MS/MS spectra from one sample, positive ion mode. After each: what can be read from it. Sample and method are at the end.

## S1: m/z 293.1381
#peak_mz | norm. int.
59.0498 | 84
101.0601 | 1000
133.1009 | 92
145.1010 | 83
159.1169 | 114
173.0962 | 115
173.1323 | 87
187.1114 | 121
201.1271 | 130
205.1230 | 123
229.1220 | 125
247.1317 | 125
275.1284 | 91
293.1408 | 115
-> The ion is C16H21O5+. RT = 322 s.
Annotated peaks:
293.1408 C16H21O5+ (precursor)
275.1284 C16H19O4+ loss of H2O
229.1220 C15H17O2+ loss of CH2O2 + H2O
205.1230 C13H17O2+ loss of C3H4O3
201.1271 C14H17O+ loss of C2H4O4
187.1114 C13H15O+
173.1323 C13H17+
173.0962 C12H13O+
159.1169 C12H15+
145.1010 C11H13+
133.1009 C10H13+
101.0601 C5H9O2+
59.0498 C3H7O+

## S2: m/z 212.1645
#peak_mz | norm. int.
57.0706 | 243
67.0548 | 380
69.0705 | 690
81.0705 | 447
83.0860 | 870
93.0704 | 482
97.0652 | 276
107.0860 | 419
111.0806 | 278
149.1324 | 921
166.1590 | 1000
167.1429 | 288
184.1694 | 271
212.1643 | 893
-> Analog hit: Dodecanedioic acid | O=C(O)CCCCCCCCCCC(=O)O | [M+H-H2O]+ | delta -0.9840 | +HN -O. 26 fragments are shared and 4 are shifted. Ion formula C12H22NO2+. Likely change: O replaced by NH (such as acid to amide). The scaffold is a hypothesis. RT = 361 s.
Annotated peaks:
212.1643 C12H22NO2+ (precursor)
167.1429 C11H19O+ loss of CH3NO
166.1590 C11H20N+ loss of CH2O2
149.1324 C11H17+ loss of CH5NO2
111.0806 C7H11O+
107.0860 C8H11+
97.0652 C6H9O+
93.0704 C7H9+
83.0860 C6H11+
81.0705 C6H9+
69.0705 C5H9+
67.0548 C5H7+
57.0706 C4H9+

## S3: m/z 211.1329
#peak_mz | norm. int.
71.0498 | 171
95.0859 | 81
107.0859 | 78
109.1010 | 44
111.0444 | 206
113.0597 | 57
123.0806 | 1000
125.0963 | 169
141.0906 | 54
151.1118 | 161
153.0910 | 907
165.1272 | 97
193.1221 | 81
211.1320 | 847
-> The ion is C12H19O3+. RT = 368 s.
Annotated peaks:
211.1320 C12H19O3+ (precursor)
193.1221 C12H17O2+ loss of H2O
165.1272 C11H17O+ loss of CH2O2
153.0910 C9H13O2+ loss of C3H6O
151.1118 C10H15O+ loss of C2H4O2
141.0906 C8H13O2+ loss of C4H6O
125.0963 C8H13O+ loss of C4H6O2
123.0806 C8H11O+ loss of C4H8O2
113.0597 C6H9O2+ loss of C6H10O
111.0444 C6H7O2+
109.1010 C8H13+
107.0859 C8H11+
95.0859 C7H11+
71.0498 C4H7O+

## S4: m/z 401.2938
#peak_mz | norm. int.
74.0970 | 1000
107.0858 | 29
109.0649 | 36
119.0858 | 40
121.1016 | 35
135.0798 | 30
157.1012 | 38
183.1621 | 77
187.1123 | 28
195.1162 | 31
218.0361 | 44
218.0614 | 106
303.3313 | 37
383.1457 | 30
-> Not annotated. RT = 377 s

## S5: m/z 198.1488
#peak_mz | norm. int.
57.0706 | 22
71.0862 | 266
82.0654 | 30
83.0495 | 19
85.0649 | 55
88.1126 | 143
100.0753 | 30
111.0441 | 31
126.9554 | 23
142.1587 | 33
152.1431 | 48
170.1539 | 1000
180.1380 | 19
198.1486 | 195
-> The ion is C11H20NO2+. Possibly formed in the source. RT = 384 s.
Annotated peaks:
198.1486 C11H20NO2+ (precursor)
170.1539 C10H20NO+ loss of CO
152.1431 C10H18N+ loss of CH2O2
88.1126 C5H14N+
85.0649 C5H9O+
71.0862 C5H11+

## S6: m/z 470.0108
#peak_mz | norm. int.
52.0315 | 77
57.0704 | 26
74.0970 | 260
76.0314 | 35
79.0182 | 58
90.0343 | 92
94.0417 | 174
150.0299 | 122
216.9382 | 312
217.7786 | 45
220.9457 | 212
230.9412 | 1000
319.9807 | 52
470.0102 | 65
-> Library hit: Iodonitrotetrazolium; C19H13IN5O2; [M]+; O=[N+]([O-])c1ccc(-[n+]2nc(-c3ccccc3)nn2-c2ccc(I)cc2)cc1. A positional isomer or stereoisomer could give the same spectrum. (Organoheterocyclic compounds > Azoles). RT = 397 s

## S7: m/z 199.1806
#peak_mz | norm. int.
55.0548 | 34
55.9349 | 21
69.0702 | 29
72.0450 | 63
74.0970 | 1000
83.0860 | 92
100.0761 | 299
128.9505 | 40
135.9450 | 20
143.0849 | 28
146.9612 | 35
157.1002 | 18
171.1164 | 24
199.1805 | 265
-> Likely formula C11H22N2O ([M+H]+, ion C11H23N2O+). Likely class: Organic carbonic acids and derivatives. RT = 405 s.
Annotated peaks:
199.1805 C11H23N2O+ (precursor)
100.0761 C5H10NO+ loss of C6H13N
83.0860 C6H11+
74.0970 C4H12N+
72.0450 C3H6NO+
Structure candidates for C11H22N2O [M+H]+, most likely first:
3-cyclohexyl-1,1-diethylurea, CCN(CC)C(=O)NC1CCCCC1 (20%)
none of these (80%)

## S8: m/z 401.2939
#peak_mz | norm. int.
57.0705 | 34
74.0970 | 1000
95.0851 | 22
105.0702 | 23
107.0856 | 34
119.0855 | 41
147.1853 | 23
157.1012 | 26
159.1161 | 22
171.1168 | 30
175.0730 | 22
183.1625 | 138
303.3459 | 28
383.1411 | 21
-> No annotation. RT = 418 s

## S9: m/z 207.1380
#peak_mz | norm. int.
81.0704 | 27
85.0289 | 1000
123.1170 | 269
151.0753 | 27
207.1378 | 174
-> The ion is C13H19O2+. RT = 431 s.
Annotated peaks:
207.1378 C13H19O2+ (precursor)
123.1170 C9H15+ loss of C4H4O2
85.0289 C4H5O2+
Structure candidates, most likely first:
CC(O)=CC(=O)C1=C(C)C=CCC1(C)C as [M+H]+ (in silico) (7%)
CC(=O)CC(=O)C1=C(C)CC(O)CC1(C)C as [M+H-H2O]+ (3%)
none of these (90%)

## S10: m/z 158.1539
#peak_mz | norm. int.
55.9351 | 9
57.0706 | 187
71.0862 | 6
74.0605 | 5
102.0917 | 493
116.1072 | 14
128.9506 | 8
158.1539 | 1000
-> Likely formula C9H19NO ([M+H]+, ion C9H20NO+). RT = 437 s.
Annotated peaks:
158.1539 C9H20NO+ (precursor)
102.0917 C5H12NO+ loss of C4H8
57.0706 C4H9+

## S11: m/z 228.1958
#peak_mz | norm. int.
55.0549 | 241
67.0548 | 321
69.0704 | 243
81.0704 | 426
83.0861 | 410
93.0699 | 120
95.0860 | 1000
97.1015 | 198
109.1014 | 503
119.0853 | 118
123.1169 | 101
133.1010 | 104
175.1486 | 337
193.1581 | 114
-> The ion is C13H26NO2+. RT = 438 s.
Annotated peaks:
175.1486 C13H19+ loss of 2 H2O + NH3
133.1010 C10H13+ loss of C3H13NO2
123.1169 C9H15+
119.0853 C9H11+
109.1014 C8H13+
97.1015 C7H13+
95.0860 C7H11+
93.0699 C7H9+
83.0861 C6H11+
81.0704 C6H9+
69.0704 C5H9+
67.0548 C5H7+
55.0549 C4H7+

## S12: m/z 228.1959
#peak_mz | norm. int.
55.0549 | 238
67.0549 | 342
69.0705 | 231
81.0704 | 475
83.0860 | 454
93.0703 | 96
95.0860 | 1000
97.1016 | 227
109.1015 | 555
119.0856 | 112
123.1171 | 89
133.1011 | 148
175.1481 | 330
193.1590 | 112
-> The ion is C13H26NO2+. Likely class: Fatty Acyls. RT = 444 s.
Annotated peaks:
193.1590 C13H21O+ loss of H2O + NH3
175.1481 C13H19+ loss of 2 H2O + NH3
133.1011 C10H13+ loss of C3H13NO2
123.1171 C9H15+
119.0856 C9H11+
109.1015 C8H13+
97.1016 C7H13+
95.0860 C7H11+
93.0703 C7H9+
83.0860 C6H11+
81.0704 C6H9+
69.0705 C5H9+
67.0549 C5H7+
55.0549 C4H7+

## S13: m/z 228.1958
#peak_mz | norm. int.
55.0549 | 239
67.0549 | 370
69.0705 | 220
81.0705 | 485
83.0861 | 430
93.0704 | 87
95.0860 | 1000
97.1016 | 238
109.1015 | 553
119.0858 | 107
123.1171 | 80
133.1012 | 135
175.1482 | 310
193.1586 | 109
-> The ion is C13H26NO2+. Likely class: Fatty Acyls. RT = 450 s.
Annotated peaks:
193.1586 C13H21O+ loss of H2O + NH3
175.1482 C13H19+ loss of 2 H2O + NH3
133.1012 C10H13+ loss of C3H13NO2
123.1171 C9H15+
119.0858 C9H11+
109.1015 C8H13+
97.1016 C7H13+
95.0860 C7H11+
93.0704 C7H9+
83.0861 C6H11+
81.0705 C6H9+
69.0705 C5H9+
67.0549 C5H7+
55.0549 C4H7+

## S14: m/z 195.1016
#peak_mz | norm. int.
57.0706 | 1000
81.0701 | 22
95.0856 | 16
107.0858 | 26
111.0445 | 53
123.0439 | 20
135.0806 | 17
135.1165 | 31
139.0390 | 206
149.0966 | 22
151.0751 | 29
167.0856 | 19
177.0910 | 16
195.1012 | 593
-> Likely formula C11H14O3 ([M+H]+, ion C11H15O3+). RT = 458 s.
Annotated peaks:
195.1012 C11H15O3+ (precursor)
139.0390 C7H7O3+ loss of C4H8
111.0445 C6H7O2+ loss of C5H8O
57.0706 C4H9+

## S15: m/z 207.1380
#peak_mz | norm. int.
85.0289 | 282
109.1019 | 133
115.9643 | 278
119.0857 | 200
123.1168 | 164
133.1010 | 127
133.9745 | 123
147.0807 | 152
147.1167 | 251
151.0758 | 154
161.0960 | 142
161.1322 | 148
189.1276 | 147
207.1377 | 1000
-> The ion is C13H19O2+. RT = 459 s.
Annotated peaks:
207.1377 C13H19O2+ (precursor)
189.1276 C13H17O+ loss of H2O
161.1322 C12H17+ loss of CH2O2
161.0960 C11H13O+ loss of C2H6O
151.0758 C9H11O2+ loss of C4H8
147.1167 C11H15+ loss of C2H4O2
147.0807 C10H11O+ loss of C3H8O
133.1010 C10H13+ loss of C3H6O2
123.1168 C9H15+ loss of C4H4O2
119.0857 C9H11+ loss of C4H8O2
109.1019 C8H13+ loss of C5H6O2
85.0289 C4H5O2+

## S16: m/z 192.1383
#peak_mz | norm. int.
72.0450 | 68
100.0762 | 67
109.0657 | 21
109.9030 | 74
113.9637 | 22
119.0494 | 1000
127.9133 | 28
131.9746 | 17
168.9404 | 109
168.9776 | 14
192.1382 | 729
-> The ion is C12H18NO+. Likely class: Benzene and substituted derivatives. RT = 476 s.
Annotated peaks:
192.1382 C12H18NO+ (precursor)
119.0494 C8H7O+ loss of C4H11N
100.0762 C5H10NO+ loss of C7H8
72.0450 C3H6NO+

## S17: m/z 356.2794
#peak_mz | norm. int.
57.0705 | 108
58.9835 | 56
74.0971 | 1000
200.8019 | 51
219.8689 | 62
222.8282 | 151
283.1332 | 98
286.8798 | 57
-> The ion is C20H38NO4+. RT = 479 s.
Annotated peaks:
57.0705 C4H9+

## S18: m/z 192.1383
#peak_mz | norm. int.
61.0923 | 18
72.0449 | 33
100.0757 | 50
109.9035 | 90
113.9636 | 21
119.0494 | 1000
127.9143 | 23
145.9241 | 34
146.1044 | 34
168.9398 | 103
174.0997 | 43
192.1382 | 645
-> The ion is C12H18NO+. Likely class: Benzene and substituted derivatives. RT = 488 s.
Annotated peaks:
192.1382 C12H18NO+ (precursor)
119.0494 C8H7O+ loss of C4H11N
100.0757 C5H10NO+ loss of C7H8

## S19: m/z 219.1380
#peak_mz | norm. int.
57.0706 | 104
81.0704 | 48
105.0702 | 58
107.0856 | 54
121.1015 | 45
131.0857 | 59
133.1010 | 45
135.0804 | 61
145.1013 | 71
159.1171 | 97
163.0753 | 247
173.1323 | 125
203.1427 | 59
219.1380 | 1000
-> The ion is C14H19O2+. RT = 489 s.
Annotated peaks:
219.1380 C14H19O2+ (precursor)
173.1323 C13H17+ loss of CH2O2
163.0753 C10H11O2+ loss of C4H8
159.1171 C12H15+ loss of C2H4O2
145.1013 C11H13+ loss of C3H6O2
135.0804 C9H11O+ loss of C5H8O
133.1010 C10H13+ loss of C4H6O2
131.0857 C10H11+ loss of C4H8O2
121.1015 C9H13+ loss of C5H6O2
107.0856 C8H11+
105.0702 C8H9+
81.0704 C6H9+
57.0706 C4H9+

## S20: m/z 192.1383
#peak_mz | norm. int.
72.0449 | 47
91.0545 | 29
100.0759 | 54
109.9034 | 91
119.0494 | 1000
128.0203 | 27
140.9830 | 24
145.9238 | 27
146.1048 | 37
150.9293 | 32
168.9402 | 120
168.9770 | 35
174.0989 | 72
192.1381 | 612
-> The ion is C12H18NO+. Likely class: Benzene and substituted derivatives. RT = 495 s.
Annotated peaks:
192.1381 C12H18NO+ (precursor)
119.0494 C8H7O+ loss of C4H11N
100.0759 C5H10NO+ loss of C7H8
72.0449 C3H6NO+

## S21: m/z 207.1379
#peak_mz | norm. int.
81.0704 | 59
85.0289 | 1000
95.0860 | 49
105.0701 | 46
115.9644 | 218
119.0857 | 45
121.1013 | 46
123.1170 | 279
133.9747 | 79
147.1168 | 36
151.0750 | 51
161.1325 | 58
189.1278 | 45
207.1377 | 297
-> The ion is C13H19O2+. RT = 505 s.
Annotated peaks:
207.1377 C13H19O2+ (precursor)
189.1278 C13H17O+ loss of H2O
161.1325 C12H17+ loss of CH2O2
151.0750 C9H11O2+ loss of C4H8
123.1170 C9H15+ loss of C4H4O2
121.1013 C9H13+ loss of C4H6O2
119.0857 C9H11+ loss of C4H8O2
105.0701 C8H9+
95.0860 C7H11+
85.0289 C4H5O2+
81.0704 C6H9+

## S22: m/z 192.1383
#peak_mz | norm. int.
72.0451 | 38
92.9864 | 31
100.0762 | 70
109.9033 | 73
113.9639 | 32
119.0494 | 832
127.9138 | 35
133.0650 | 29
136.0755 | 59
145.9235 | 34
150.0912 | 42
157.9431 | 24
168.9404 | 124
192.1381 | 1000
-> The ion is C12H18NO+. Likely class: Benzene and substituted derivatives. RT = 506 s.
Annotated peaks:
192.1381 C12H18NO+ (precursor)
150.0912 C9H12NO+ loss of C3H6
136.0755 C8H10NO+ loss of C4H8
119.0494 C8H7O+ loss of C4H11N
100.0762 C5H10NO+ loss of C7H8
72.0451 C3H6NO+

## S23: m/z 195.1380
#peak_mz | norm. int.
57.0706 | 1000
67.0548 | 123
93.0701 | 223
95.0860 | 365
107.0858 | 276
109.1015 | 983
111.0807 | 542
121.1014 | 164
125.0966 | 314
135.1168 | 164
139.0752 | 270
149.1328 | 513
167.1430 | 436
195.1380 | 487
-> The ion is C12H19O2+. RT = 520 s.
Annotated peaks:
195.1380 C12H19O2+ (precursor)
167.1430 C11H19O+ loss of CO
149.1328 C11H17+ loss of CH2O2
139.0752 C8H11O2+ loss of C4H8
135.1168 C10H15+ loss of C2H4O2
125.0966 C8H13O+ loss of C4H6O
121.1014 C9H13+ loss of C3H6O2
111.0807 C7H11O+ loss of C5H8O
109.1015 C8H13+ loss of C4H6O2
107.0858 C8H11+ loss of C4H8O2
95.0860 C7H11+
93.0701 C7H9+
67.0548 C5H7+
57.0706 C4H9+

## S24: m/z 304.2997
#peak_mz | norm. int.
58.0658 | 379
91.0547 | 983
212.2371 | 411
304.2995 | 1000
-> [M]+ of C21H38N: Benzododecinium, CCCCCCCCCCCC[N+](C)(C)Cc1ccccc1, or an isomer much like it. Likely class: Benzene and substituted derivatives. RT = 529 s.
Annotated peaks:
304.2995 C21H38N+ (precursor)
212.2371 C14H30N+ loss of C7H8
91.0547 C7H7+
58.0658 C3H8N+
Structure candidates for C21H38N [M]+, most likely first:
Benzododecinium, CCCCCCCCCCCC[N+](C)(C)Cc1ccccc1 (97%)
none of these (3%)

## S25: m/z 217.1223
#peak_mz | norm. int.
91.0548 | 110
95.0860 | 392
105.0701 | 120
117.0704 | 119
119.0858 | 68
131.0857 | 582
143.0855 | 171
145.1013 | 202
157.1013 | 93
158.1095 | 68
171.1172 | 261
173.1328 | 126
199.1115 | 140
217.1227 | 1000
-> The ion is C14H17O2+. RT = 536 s.
Annotated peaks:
217.1227 C14H17O2+ (precursor)
199.1115 C14H15O+ loss of H2O
173.1328 C13H17+ loss of CO2
171.1172 C13H15+ loss of CH2O2
158.1095 C12H14+•
157.1013 C12H13+ loss of C2H4O2
145.1013 C11H13+ loss of C3H4O2
143.0855 C11H11+ loss of C3H6O2
131.0857 C10H11+ loss of C4H6O2
119.0858 C9H11+ loss of C5H6O2
117.0704 C9H9+
105.0701 C8H9+
95.0860 C7H11+
91.0548 C7H7+

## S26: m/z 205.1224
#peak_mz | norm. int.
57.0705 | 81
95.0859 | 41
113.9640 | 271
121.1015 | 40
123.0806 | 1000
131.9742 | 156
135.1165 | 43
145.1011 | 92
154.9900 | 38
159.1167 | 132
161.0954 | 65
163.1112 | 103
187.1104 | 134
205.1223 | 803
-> The ion is C13H17O2+. RT = 538 s.
Annotated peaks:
205.1223 C13H17O2+ (precursor)
163.1112 C11H15O+ loss of C2H2O
159.1167 C12H15+ loss of CH2O2
145.1011 C11H13+ loss of C2H4O2
135.1165 C10H15+ loss of C3H2O2
123.0806 C8H11O+ loss of C5H6O
121.1015 C9H13+ loss of C4H4O2
95.0859 C7H11+
57.0705 C4H9+

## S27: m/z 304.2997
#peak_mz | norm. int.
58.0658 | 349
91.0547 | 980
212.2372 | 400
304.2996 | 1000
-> [M]+ of C21H38N: Benzododecinium, CCCCCCCCCCCC[N+](C)(C)Cc1ccccc1, or an isomer much like it. Likely class: Benzene and substituted derivatives. RT = 540 s.
Annotated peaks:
304.2996 C21H38N+ (precursor)
212.2372 C14H30N+ loss of C7H8
91.0547 C7H7+
58.0658 C3H8N+
Structure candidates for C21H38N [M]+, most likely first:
Benzododecinium, CCCCCCCCCCCC[N+](C)(C)Cc1ccccc1 (97%)
none of these (3%)

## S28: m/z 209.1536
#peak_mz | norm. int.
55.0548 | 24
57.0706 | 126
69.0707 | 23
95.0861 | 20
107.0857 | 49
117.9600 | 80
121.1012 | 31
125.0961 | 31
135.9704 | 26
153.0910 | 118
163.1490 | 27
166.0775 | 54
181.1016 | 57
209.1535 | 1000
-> The ion is C13H21O2+. RT = 541 s.
Annotated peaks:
209.1535 C13H21O2+ (precursor)
163.1490 C12H19+ loss of CH2O2
153.0910 C9H13O2+ loss of C4H8
125.0961 C8H13O+ loss of C5H8O
121.1012 C9H13+ loss of C4H8O2
107.0857 C8H11+
95.0861 C7H11+
69.0707 C5H9+
57.0706 C4H9+
55.0548 C4H7+

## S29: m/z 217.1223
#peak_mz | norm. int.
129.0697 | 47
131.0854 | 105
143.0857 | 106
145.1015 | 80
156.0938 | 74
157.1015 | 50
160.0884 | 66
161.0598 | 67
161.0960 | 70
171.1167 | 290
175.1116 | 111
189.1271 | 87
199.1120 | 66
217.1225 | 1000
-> The ion is C14H17O2+. RT = 542 s.
Annotated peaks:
217.1225 C14H17O2+ (precursor)
199.1120 C14H15O+ loss of H2O
189.1271 C13H17O+ loss of CO
175.1116 C12H15O+ loss of C2H2O
171.1167 C13H15+ loss of CH2O2
161.0960 C11H13O+ loss of C3H4O
161.0598 C10H9O2+ loss of C4H8
160.0884 C11H12O+•
157.1015 C12H13+ loss of C2H4O2
156.0938 C12H12+•
145.1015 C11H13+ loss of C3H4O2
143.0857 C11H11+ loss of C3H6O2
131.0854 C10H11+ loss of C4H6O2
129.0697 C10H9+ loss of C4H8O2

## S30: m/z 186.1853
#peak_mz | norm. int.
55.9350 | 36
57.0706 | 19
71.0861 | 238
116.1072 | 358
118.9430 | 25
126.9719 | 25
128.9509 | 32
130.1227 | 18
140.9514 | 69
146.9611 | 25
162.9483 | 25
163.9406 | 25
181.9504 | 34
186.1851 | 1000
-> Likely formula C11H23NO ([M+H]+, ion C11H24NO+). RT = 542 s.
Annotated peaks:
186.1851 C11H24NO+ (precursor)
130.1227 C7H16NO+ loss of C4H8
116.1072 C6H14NO+ loss of C5H10
71.0861 C5H11+
57.0706 C4H9+

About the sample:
Source given for the study: environmental samples
Mass spectrometer: Q Exactive
Preparation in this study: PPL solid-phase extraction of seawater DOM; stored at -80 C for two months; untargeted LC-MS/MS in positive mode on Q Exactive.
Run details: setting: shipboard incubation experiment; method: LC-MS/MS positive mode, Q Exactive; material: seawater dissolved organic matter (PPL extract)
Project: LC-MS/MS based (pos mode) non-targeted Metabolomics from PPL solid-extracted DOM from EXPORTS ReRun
Keywords: dom, EXPORTS, Marine Metabolomics
